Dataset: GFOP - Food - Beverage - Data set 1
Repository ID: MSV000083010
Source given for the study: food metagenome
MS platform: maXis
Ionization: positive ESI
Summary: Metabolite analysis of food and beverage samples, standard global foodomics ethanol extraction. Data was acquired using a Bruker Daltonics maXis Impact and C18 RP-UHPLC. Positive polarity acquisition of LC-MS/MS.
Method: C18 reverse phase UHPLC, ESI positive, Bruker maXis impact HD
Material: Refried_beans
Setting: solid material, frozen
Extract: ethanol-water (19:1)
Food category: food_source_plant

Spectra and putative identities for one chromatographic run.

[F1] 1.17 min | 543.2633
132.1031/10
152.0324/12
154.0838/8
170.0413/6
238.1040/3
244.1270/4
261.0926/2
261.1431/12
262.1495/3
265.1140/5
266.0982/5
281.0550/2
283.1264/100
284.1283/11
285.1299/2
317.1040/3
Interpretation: The ion is C22H40N4NaO10+. Confidence 0.99.
Annotated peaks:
152.0324 C5H7NNaO3+
154.0838 C6H13NNaO2+
244.1270 C8H19N3NaO4+
261.1431 C9H22N2NaO5+
265.1140 C8H17N4O6+
266.0982 C8H16N3O7+
283.1264 C11H20N2NaO5+

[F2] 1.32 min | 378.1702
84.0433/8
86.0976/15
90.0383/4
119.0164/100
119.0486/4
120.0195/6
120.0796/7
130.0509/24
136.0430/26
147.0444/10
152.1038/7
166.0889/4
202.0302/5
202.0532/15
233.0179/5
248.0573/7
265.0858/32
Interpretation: Likely formula C15H27N3O6S ([M+H]+, ion C15H28N3O6S+). Class: Carboxylic acids and derivatives. Confidence 0.96.
Annotated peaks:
119.0164 C4H7O2S+
119.0486 C8H7O+
130.0509 C5H8NO3+
136.0430 C4H10NO2S+
147.0444 C9H7O2+
152.1038 C4H14N3O3+
166.0889 C6H16NO2S+
202.0532 C8H12NO3S+
265.0858 C9H17N2O5S+

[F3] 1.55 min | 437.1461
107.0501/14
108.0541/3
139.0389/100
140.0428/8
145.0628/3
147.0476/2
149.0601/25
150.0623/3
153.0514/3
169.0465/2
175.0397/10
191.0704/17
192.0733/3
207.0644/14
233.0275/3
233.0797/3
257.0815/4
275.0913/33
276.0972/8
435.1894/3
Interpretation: [M+H]+ of C21H24O10; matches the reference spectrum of C1(O)Cc2c(O)cc(OC3OC(CO)C(O)C(O)C3O)cc2OC1c1ccc(O)cc1. Stereochemistry is not determined.
Annotated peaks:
107.0501 C7H7O+
139.0389 C7H7O3+
149.0601 C9H9O2+
191.0704 C11H11O3+
257.0815 C15H13O4+
275.0913 C15H15O5+

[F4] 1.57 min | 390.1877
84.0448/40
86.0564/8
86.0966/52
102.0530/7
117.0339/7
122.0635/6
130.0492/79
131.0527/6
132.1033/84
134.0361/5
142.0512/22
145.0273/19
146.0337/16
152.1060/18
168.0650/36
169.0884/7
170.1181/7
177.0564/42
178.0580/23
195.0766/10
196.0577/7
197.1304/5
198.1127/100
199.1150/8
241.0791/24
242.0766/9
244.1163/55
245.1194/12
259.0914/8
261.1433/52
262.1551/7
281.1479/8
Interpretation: Likely formula C16H27N3O8 ([M+H]+, ion C16H28N3O8+). Confidence 0.99.
Candidates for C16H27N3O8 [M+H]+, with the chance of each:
20% CC(C)CC(NC(=O)CCC(NC(=O)CCC(N)C(=O)O)C(=O)O)C(=O)O (in silico)
80% other
Annotated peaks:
84.0448 C4H6NO+
86.0966 C5H12N+
117.0339 C8H5O+
130.0492 C5H8NO3+
168.0650 C8H10NO3+
170.1181 C9H16NO2+
177.0564 C13H7N+•
195.0766 C9H11N2O3+
198.1127 C10H16NO3+
242.0766 C9H12N3O5+
262.1551 C14H20N3O2+

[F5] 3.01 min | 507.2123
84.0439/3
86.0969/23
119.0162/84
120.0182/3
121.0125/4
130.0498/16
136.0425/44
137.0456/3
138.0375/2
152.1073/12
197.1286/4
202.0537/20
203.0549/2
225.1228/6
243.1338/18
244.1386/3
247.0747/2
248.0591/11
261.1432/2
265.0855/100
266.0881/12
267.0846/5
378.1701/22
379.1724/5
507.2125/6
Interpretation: Likely formula C20H34N4O9S ([M+H]+, ion C20H35N4O9S+). Confidence 0.98.
Candidates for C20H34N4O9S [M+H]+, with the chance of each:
18% CSCC(NC(=O)CCC(NC(=O)C(CC(C)C)NC(=O)CCC(N)C(=O)O)C(=O)O)C(=O)O (in silico)
82% other
Annotated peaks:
86.0969 C5H12N+
119.0162 C4H7O2S+
130.0498 C5H8NO3+
136.0425 C4H10NO2S+
152.1073 C9H14NO+
197.1286 C10H17N2O2+
202.0537 C8H12NO3S+
225.1228 C11H17N2O3+
243.1338 C11H19N2O4+
248.0591 C9H14NO5S+
267.0846 C17H15OS+
378.1701 C15H28N3O6S+
507.2125 C20H35N4O9S+ (precursor)

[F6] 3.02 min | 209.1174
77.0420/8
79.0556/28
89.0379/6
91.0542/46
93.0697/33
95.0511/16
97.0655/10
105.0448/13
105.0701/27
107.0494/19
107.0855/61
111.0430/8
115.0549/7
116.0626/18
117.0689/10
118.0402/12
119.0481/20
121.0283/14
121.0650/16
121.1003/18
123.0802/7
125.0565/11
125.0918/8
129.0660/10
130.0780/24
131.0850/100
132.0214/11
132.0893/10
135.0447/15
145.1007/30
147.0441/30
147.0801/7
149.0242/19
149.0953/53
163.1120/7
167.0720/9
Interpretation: The ion is C12H17O3+. Confidence 1.00.
Annotated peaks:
89.0379 C7H5+
91.0542 C7H7+
93.0697 C7H9+
97.0655 C6H9O+
105.0701 C8H9+
107.0494 C7H7O+
107.0855 C8H11+
115.0549 C9H7+ loss of C3H10O3
116.0626 C9H8+•
117.0689 C9H9+ loss of C3H8O3
121.0283 C7H5O2+ loss of C5H12O
121.0650 C8H9O+ loss of C4H8O2
121.1003 C9H13+ loss of C3H4O3
123.0802 C8H11O+ loss of C4H6O2
130.0780 C10H10+•
131.0850 C10H11+ loss of C2H6O3
135.0447 C8H7O2+ loss of C4H10O
145.1007 C11H13+ loss of CH2O2 + H2O
147.0441 C9H7O2+ loss of C3H10O
147.0801 C10H11O+ loss of C2H6O2
149.0953 C10H13O+ loss of C2H4O2
163.1120 C11H15O+ loss of CH2O2

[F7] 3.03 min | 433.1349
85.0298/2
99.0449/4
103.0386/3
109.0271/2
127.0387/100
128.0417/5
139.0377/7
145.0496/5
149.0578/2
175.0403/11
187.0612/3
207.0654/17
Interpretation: Likely formula C18H24O12 ([M+H]+, ion C18H25O12+). Confidence 0.92.
Candidates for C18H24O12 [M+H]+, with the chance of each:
30% Licoagroside B, Cc1occc(=O)c1OC1OC(COC(=O)CC(C)(O)CC(=O)O)C(O)C(O)C1O
70% other
Annotated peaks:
127.0387 C6H7O3+
145.0496 C6H9O4+
207.0654 C11H11O4+

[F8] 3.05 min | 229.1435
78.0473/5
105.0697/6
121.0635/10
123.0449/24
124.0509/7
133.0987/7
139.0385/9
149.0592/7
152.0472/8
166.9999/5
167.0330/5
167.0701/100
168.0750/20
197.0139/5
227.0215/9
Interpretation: Likely formula C12H20O4 ([M+H]+, ion C12H21O4+). Confidence 0.93.
Annotated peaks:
105.0697 C8H9+
123.0449 C7H7O2+
149.0592 C9H9O2+ loss of C3H12O2
167.0701 C9H11O3+ loss of C3H10O

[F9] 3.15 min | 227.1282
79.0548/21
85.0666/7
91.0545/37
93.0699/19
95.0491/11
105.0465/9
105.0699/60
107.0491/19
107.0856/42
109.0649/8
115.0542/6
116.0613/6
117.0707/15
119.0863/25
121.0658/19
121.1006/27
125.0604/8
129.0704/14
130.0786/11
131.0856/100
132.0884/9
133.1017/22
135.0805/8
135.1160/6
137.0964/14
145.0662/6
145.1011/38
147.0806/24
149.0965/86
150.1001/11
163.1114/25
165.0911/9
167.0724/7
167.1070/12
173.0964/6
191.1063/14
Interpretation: 12-hydroxyjasmonic acid, C12H18O4, [M+H]+, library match (level 2). SMILES C(O)CC=CCC1C(=O)CCC1CC(=O)O.
Annotated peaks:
79.0548 C6H7+
91.0545 C7H7+
93.0699 C7H9+
95.0491 C6H7O+
105.0699 C8H9+
107.0491 C7H7O+
107.0856 C8H11+
109.0649 C7H9O+
115.0542 C9H7+
117.0707 C9H9+
119.0863 C9H11+
121.1006 C9H13+
125.0604 C7H9O2+
129.0704 C10H9+ loss of C2H10O4
130.0786 C10H10+•
131.0856 C10H11+ loss of C2H8O4
135.1160 C10H15+ loss of C2H4O4
137.0964 C9H13O+ loss of C3H6O3
145.1011 C11H13+ loss of CH6O4
147.0806 C10H11O+ loss of C2H8O3
149.0965 C10H13O+ loss of C2H6O3
163.1114 C11H15O+ loss of CH2O2 + H2O
165.0911 C10H13O2+ loss of C2H6O2
167.1070 C10H15O2+ (piece *C1CCC(=O)C1CC=CCCO)
173.0964 C12H13O+ loss of 3 H2O
191.1063 C12H15O2+ loss of 2 H2O

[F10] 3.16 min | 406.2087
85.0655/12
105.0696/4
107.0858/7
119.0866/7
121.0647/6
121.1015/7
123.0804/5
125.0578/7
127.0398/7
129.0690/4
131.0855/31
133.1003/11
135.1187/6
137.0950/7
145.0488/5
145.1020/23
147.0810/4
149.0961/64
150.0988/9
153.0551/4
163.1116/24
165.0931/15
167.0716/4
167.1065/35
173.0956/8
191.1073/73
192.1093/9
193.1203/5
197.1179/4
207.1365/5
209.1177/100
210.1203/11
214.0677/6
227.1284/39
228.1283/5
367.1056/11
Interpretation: C18H28O9, [M+NH4]+: 12:4+3O fatty acyl hexoside or an isomer (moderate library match). O=C(O)CC1CCC(=O)C1CC=CCCOC1OC(CO)C(O)C(O)C1O.
Annotated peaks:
85.0655 C5H9O+
105.0696 C8H9+
107.0858 C8H11+
121.0647 C8H9O+
121.1015 C9H13+
129.0690 C10H9+
131.0855 C10H11+
145.0488 C6H9O4+
145.1020 C11H13+
147.0810 C10H11O+
149.0961 C10H13O+
163.1116 C11H15O+
167.1065 C10H15O2+
173.0956 C12H13O+
191.1073 C12H15O2+
209.1177 C12H17O3+
227.1284 C12H19O4+

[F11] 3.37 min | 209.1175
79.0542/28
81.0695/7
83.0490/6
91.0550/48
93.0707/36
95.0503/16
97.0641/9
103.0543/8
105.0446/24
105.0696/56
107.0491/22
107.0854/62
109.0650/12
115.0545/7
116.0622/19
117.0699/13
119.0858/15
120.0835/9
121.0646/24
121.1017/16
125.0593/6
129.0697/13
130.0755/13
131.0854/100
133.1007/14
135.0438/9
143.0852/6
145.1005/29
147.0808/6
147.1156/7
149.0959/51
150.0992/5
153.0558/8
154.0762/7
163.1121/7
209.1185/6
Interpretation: The ion is C12H17O3+. Confidence 1.00.
Annotated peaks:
79.0542 C6H7+
81.0695 C6H9+
83.0490 C5H7O+
91.0550 C7H7+
93.0707 C7H9+
97.0641 C6H9O+
103.0543 C8H7+
105.0696 C8H9+
107.0491 C7H7O+
107.0854 C8H11+
109.0650 C7H9O+
115.0545 C9H7+ loss of C3H10O3
116.0622 C9H8+•
117.0699 C9H9+ loss of C3H8O3
119.0858 C9H11+ loss of C3H6O3
121.0646 C8H9O+ loss of C4H8O2
121.1017 C9H13+ loss of C3H4O3
125.0593 C7H9O2+ loss of C5H8O
129.0697 C10H9+ loss of C2H8O3
131.0854 C10H11+ loss of C2H6O3
133.1007 C10H13+ loss of C2H4O3
135.0438 C8H7O2+ loss of C4H10O
143.0852 C11H11+ loss of CH6O3
145.1005 C11H13+ loss of CH2O2 + H2O
147.0808 C10H11O+ loss of C2H6O2
149.0959 C10H13O+ loss of C2H4O2
163.1121 C11H15O+ loss of CH2O2
209.1185 C12H17O3+ (precursor)

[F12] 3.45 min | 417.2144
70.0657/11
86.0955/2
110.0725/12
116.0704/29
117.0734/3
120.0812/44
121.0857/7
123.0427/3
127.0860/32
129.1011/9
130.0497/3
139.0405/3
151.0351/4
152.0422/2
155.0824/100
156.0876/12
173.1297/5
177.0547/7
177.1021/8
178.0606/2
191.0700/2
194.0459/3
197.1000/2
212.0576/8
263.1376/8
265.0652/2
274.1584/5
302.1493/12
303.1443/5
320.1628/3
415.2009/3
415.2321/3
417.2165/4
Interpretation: Likely formula C21H28N4O5 ([M+H]+, ion C21H29N4O5+). Class: Polypeptides. Confidence 0.95.
Candidates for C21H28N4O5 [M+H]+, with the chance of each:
21% NCC(=O)N1CCCC1C(=O)NC(Cc1ccccc1)C(=O)N1CCCC1C(=O)O (in silico)
79% other
Annotated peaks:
70.0657 C4H8N+
116.0704 C5H10NO2+
120.0812 C8H10N+
127.0860 C6H11N2O+
155.0824 C7H11N2O2+
177.0547 C10H9O3+
177.1021 C10H13N2O+
274.1584 C20H20N+
302.1493 C16H20N3O3+
303.1443 C15H19N4O3+
417.2165 C21H29N4O5+ (precursor)

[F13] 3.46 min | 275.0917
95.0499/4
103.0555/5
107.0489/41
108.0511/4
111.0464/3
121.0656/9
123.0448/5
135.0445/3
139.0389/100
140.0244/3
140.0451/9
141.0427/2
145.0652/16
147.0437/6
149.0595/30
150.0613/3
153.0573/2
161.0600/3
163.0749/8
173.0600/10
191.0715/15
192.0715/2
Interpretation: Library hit: Afzelechin; C15H14O5; [M+H]+; c1(O)cc(O)cc2c1CC(O)C(c1ccc(O)cc1)O2.
Annotated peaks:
95.0499 C6H7O+ (piece *c1ccc(O)cc1)
107.0489 C7H7O+ hydroxybenzyl
121.0656 C8H9O+
123.0448 C7H7O2+
135.0445 C8H7O2+
139.0389 C7H7O3+
145.0652 C10H9O+
147.0437 C9H7O2+
149.0595 C9H9O2+
161.0600 C10H9O2+
163.0749 C10H11O2+
173.0600 C11H9O2+

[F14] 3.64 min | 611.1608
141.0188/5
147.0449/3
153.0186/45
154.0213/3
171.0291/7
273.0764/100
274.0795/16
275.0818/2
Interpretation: The ion is C27H31O16+. Class: Flavonoids. Confidence 0.99.
Annotated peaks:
141.0188 C6H5O4+
153.0186 C7H5O4+
171.0291 C7H7O5+
273.0764 C15H13O5+

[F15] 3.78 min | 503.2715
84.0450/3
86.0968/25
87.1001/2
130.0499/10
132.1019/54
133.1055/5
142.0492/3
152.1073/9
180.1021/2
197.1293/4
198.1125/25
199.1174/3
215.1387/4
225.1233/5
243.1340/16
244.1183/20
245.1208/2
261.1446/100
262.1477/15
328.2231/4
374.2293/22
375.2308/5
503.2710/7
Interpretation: Likely formula C22H38N4O9 ([M+H]+, ion C22H39N4O9+). Class: Carboxylic acids and derivatives. Confidence 0.99.
Candidates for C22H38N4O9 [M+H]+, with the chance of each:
12% CC(C)CC(NC(=O)CCC(NC(=O)C(CC(C)C)NC(=O)CCC(N)C(=O)O)C(=O)O)C(=O)O (in silico)
88% other
Annotated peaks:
86.0968 C5H12N+
130.0499 C5H8NO3+
132.1019 C6H14NO2+
152.1073 C9H14NO+
197.1293 C10H17N2O2+
198.1125 C10H16NO3+
215.1387 C10H19N2O3+
225.1233 C11H17N2O3+
243.1340 C11H19N2O4+
244.1183 C11H18NO5+
261.1446 C11H21N2O5+
328.2231 C16H30N3O4+
374.2293 C17H32N3O6+
503.2710 C22H39N4O9+ (precursor)

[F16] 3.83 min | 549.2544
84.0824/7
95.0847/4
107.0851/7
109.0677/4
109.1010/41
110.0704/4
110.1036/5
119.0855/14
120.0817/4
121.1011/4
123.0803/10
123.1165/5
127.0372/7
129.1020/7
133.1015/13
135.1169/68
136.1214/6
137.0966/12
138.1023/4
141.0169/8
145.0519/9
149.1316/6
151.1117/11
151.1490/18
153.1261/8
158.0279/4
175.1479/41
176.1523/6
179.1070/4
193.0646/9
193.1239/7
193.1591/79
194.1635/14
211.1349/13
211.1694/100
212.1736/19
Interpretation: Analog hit: a known compound | CC1=CC(=O)CC(C)(C)C1CCC(C)OC1OC(COC2OCC(O)C(O)C2O)C(O)C(O)C1O | [M+H]+ | delta +43.9898 | +CO2. So [M+H]+ of C25H40O13. Probably a carboxyl group added; the site is not known. The formula is firmer than the structure.
Annotated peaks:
95.0847 C7H11+
107.0851 C8H11+
109.1010 C8H13+
119.0855 C9H11+
121.1011 C9H13+
123.0803 C8H11O+
123.1165 C9H15+
133.1015 C10H13+
135.1169 C10H15+
137.0966 C9H13O+
149.1316 C11H17+
151.1117 C10H15O+
151.1490 C11H19+
175.1479 C13H19+
179.1070 C11H15O2+
193.1591 C13H21O+
211.1694 C13H23O2+

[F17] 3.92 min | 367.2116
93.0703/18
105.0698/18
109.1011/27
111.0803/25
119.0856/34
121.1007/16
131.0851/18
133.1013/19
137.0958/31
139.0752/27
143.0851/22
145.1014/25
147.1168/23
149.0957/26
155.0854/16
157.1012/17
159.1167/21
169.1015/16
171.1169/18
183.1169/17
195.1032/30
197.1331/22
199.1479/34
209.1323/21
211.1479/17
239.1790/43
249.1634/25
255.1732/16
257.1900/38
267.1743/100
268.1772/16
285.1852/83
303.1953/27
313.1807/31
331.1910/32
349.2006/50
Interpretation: The ion is C20H31O6+. Confidence 1.00.
Annotated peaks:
93.0703 C7H9+
105.0698 C8H9+
109.1011 C8H13+
111.0803 C7H11O+
119.0856 C9H11+
121.1007 C9H13+
131.0851 C10H11+
133.1013 C10H13+
137.0958 C9H13O+
139.0752 C8H11O2+
143.0851 C11H11+
145.1014 C11H13+
147.1168 C11H15+
149.0957 C10H13O+
155.0854 C12H11+
157.1012 C12H13+
159.1167 C12H15+
169.1015 C13H13+
171.1169 C13H15+
183.1169 C14H15+
197.1331 C15H17+
199.1479 C15H19+
239.1790 C18H23+
249.1634 C19H21+
257.1900 C18H25O+
267.1743 C19H23O+
285.1852 C19H25O2+ loss of CH6O4
303.1953 C19H27O3+ loss of CH2O2 + H2O
313.1807 C20H25O3+ loss of 3 H2O
331.1910 C20H27O4+ loss of 2 H2O
349.2006 C20H29O5+ loss of H2O

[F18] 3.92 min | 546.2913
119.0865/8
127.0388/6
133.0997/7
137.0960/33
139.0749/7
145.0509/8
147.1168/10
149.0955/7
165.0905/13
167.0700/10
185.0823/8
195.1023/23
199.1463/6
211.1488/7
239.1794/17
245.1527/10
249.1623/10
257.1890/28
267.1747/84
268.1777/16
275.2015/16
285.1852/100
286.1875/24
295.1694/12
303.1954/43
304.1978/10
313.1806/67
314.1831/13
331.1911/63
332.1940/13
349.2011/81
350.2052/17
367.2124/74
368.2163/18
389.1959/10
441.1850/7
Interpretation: Likely formula C26H40O11 ([M+NH4]+, ion C26H44NO11+). Confidence 0.96.
Annotated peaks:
119.0865 C9H11+
127.0388 C6H7O3+
137.0960 C9H13O+
139.0749 C8H11O2+
147.1168 C11H15+
149.0955 C10H13O+
165.0905 C10H13O2+
167.0700 C9H11O3+
195.1023 C11H15O3+
211.1488 C16H19+
239.1794 C18H23+
245.1527 C16H21O2+
267.1747 C19H23O+
275.2015 C18H27O2+
285.1852 C19H25O2+
295.1694 C20H23O2+
303.1954 C19H27O3+
349.2011 C20H29O5+
367.2124 C20H31O6+
